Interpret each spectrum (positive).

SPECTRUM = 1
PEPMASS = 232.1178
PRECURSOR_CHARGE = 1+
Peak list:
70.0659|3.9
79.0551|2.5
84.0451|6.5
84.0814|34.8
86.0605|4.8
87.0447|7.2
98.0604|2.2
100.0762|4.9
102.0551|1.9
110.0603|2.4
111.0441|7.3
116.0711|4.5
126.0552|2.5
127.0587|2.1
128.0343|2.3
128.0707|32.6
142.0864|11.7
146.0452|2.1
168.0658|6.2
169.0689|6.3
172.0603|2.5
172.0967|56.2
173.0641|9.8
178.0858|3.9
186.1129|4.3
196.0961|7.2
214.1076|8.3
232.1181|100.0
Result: Likely formula C10H17NO5 ([M+H]+, ion C10H18NO5+). Confidence 0.83. CE 27.5.
Peak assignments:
70.0659 = C4H8N+
79.0551 = C6H7+
84.0451 = C4H6NO+
84.0814 = C5H10N+
86.0605 = C4H8NO+
87.0447 = C4H7O2+
100.0762 = C5H10NO+
110.0603 = C6H8NO+
111.0441 = C6H7O2+
116.0711 = C5H10NO2+
126.0552 = C6H8NO2+
128.0343 = C5H6NO3+
128.0707 = C6H10NO2+
142.0864 = C7H12NO2+
168.0658 = C8H10NO3+
172.0603 = C7H10NO4+
172.0967 = C8H14NO3+
178.0858 = C10H12NO2+
186.1129 = C9H16NO3+
196.0961 = C10H14NO3+
214.1076 = C10H16NO4+
232.1181 = precursor

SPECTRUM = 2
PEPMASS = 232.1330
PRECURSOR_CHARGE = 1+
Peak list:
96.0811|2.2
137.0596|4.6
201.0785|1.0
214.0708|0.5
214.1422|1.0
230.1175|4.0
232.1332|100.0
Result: The ion is C14H18NO2+. Confidence 0.97. CE 27.5.
Candidates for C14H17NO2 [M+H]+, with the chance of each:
7-methoxyspiro[chromene-2,4'-piperidine], COc1ccc2c(c1)OC1(C=C2)CCNCC1, p=0.11
6-methoxyspiro[chromene-2,4'-piperidine], COc1ccc2c(c1)C=CC1(CCNCC1)O2, p=0.05
5-methoxyspiro[chromene-2,4'-piperidine], COc1cccc2c1C=CC1(CCNCC1)O2, p=0.04
none of these, p=0.80
Peak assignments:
96.0811 = C6H10N+
137.0596 = C8H9O2+
232.1332 = precursor

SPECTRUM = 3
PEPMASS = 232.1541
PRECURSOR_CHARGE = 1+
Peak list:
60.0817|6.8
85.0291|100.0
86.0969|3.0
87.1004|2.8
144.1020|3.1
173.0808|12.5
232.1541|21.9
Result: [M]+ of CAR 4:0, C11H22NO4; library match, given at the level the spectrum supports. Belongs to acylcarnitine. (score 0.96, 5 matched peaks). CE 27.5.
Peak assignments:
60.0817 = C3H10N+
85.0291 = C4H5O2+
144.1020 = C7H14NO2+
173.0808 = C8H13O4+
232.1541 = precursor

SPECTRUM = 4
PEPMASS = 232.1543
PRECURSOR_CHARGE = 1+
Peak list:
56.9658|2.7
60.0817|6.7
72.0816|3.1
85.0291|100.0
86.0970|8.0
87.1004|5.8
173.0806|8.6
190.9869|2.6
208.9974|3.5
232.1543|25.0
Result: Fragments are those of a acylcarnitine. Mass fits CAR 4:0, C11H21NO4, as [M+H]+. CE 27.5.
Peak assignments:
60.0817 = C3H10N+
85.0291 = C4H5O2+
86.0970 = C5H12N+
173.0806 = C8H13O4+
232.1543 = precursor

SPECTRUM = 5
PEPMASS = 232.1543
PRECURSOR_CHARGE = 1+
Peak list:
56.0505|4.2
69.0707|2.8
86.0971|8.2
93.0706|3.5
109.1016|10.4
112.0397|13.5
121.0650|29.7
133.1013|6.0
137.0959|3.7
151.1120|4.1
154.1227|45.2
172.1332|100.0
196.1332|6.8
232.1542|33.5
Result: The ion is C11H22NO4+. Confidence 1.00. CE 27.5.
Peak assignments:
56.0505 = C3H6N+
86.0971 = C5H12N+
109.1016 = C8H13+
112.0397 = C5H6NO2+
121.0650 = C8H9O+
133.1013 = C10H13+
151.1120 = C10H15O+
154.1227 = C9H16NO+
172.1332 = C9H18NO2+
196.1332 = C11H18NO2+
232.1542 = precursor

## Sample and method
Study organism: Coptis chinensis
MS platform: Q Exactive
Data set: Reference metabolome of Coptis chinensis, several tissues, redundant spectra removed
